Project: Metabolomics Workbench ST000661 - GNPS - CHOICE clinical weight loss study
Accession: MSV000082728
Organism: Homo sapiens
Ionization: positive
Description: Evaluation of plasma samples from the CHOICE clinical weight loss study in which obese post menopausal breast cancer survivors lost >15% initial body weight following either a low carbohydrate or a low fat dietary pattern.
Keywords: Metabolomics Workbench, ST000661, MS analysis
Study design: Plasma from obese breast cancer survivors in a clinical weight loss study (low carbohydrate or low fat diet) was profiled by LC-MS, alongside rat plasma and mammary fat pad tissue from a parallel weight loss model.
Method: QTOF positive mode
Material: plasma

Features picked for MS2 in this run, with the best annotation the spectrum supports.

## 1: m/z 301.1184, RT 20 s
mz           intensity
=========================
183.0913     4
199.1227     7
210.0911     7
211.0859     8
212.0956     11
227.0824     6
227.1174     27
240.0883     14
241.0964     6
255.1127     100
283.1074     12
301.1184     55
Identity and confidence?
The ion is C16H17N2O4+. Possibly formed in the source.
Peak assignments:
- 183.0913 C12H11N2+
- 199.1227 C13H15N2+
- 210.0911 C14H12NO+ (loss of C2H5NO3)
- 211.0859 C13H11N2O+ (loss of C3H6O3)
- 227.0824 C13H11N2O2+ (loss of C3H6O2)
- 227.1174 C14H15N2O+ (loss of C2H2O3)
- 240.0883 C14H12N2O2+•
- 241.0964 C14H13N2O2+ (loss of C2H4O2)
- 255.1127 C15H15N2O2+ (loss of CH2O2)
- 283.1074 C16H15N2O3+ (loss of H2O)
- 301.1184 precursor

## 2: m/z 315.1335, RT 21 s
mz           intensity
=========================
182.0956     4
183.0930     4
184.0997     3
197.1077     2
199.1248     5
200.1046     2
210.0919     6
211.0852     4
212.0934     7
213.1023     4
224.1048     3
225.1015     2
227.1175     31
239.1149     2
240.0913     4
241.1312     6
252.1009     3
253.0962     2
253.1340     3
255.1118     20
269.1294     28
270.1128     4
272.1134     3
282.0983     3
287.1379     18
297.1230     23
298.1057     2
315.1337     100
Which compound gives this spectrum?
The ion is C17H19N2O4+. Possibly formed in the source.
Peak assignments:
- 182.0956 C13H12N+
- 184.0997 C12H12N2+•
- 197.1077 C13H13N2+
- 210.0919 C14H12NO+
- 212.0934 C13H12N2O+•
- 213.1023 C13H13N2O+
- 225.1015 C14H13N2O+ (loss of C3H6O3)
- 227.1175 C14H15N2O+ (loss of C3H4O3)
- 252.1009 C16H14NO2+ (loss of CH5NO2)
- 253.0962 C15H13N2O2+ (loss of C2H6O2)
- 253.1340 C16H17N2O+ (loss of CH2O3)
- 255.1118 C15H15N2O2+ (loss of C2H4O2)
- 269.1294 C16H17N2O2+ (loss of CH2O2)
- 270.1128 C16H16NO3+ (loss of CH3NO)
- 287.1379 C16H19N2O3+ (loss of CO)
- 297.1230 C17H17N2O3+ (loss of H2O)
- 298.1057 C17H16NO4+ (loss of NH3)
- 315.1337 precursor

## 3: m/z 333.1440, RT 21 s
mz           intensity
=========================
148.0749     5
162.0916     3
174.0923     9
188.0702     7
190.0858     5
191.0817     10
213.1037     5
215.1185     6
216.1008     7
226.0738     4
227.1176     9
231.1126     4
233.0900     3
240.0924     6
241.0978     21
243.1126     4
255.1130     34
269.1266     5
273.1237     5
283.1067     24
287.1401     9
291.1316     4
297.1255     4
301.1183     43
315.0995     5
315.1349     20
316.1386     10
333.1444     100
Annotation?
The ion is C17H21N2O5+. Possibly formed in the source.
Peak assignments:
- 148.0749 C9H10NO+
- 162.0916 C10H12NO+
- 188.0702 C11H10NO2+
- 190.0858 C11H12NO2+
- 191.0817 C10H11N2O2+
- 215.1185 C13H15N2O+
- 216.1008 C13H14NO2+
- 227.1176 C14H15N2O+
- 231.1126 C13H15N2O2+
- 241.0978 C14H13N2O2+ (loss of C3H8O3)
- 243.1126 C14H15N2O2+ (loss of C3H6O3)
- 255.1130 C15H15N2O2+ (loss of C2H6O3)
- 269.1266 C13H19NO5+•
- 273.1237 C15H17N2O3+ (loss of C2H4O2)
- 283.1067 C16H15N2O3+ (loss of CH6O2)
- 287.1401 C16H19N2O3+ (loss of CH2O2)
- 301.1183 C16H17N2O4+ (loss of CH4O)
- 315.1349 C17H19N2O4+ (loss of H2O)
- 333.1444 precursor

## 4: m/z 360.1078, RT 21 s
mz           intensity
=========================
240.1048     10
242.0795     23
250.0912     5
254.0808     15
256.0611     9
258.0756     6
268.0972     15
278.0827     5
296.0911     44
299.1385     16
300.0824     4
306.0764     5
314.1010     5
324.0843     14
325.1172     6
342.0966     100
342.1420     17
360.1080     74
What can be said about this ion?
The ion is C18H18NO7+.
Peak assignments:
- 242.0795 C11H14O6+•
- 254.0808 C15H12NO3+
- 256.0611 C14H10NO4+
- 258.0756 C14H12NO4+
- 268.0972 C16H14NO3+ (loss of C2H4O4)
- 296.0911 C17H14NO4+ (loss of CH2O2 + H2O)
- 306.0764 C18H12NO4+ (loss of 3 H2O)
- 314.1010 C17H16NO5+ (loss of CH2O2)
- 342.0966 C18H16NO6+ (loss of H2O)
- 360.1080 precursor

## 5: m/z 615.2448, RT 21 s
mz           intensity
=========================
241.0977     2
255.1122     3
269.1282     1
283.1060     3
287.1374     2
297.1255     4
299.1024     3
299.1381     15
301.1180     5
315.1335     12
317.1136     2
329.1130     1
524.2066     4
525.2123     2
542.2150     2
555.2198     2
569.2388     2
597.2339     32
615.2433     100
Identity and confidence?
C33H35N4O8+; most likely C33H34N4O8 as [M+H]+. No structure assigned.
Peak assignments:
- 241.0977 C14H13N2O2+
- 255.1122 C15H15N2O2+
- 269.1282 C16H17N2O2+
- 287.1374 C16H19N2O3+
- 297.1255 C20H15N3+•
- 299.1024 C16H15N2O4+
- 299.1381 C17H19N2O3+
- 301.1180 C16H17N2O4+
- 315.1335 C17H19N2O4+
- 317.1136 C16H17N2O5+
- 329.1130 C17H17N2O5+
- 524.2066 C32H30NO6+ (loss of CH5N3O2)
- 542.2150 C32H32NO7+ (loss of CH3N3O)
- 569.2388 C32H33N4O6+ (loss of CH2O2)
- 597.2339 C33H33N4O7+ (loss of H2O)
- 615.2433 precursor
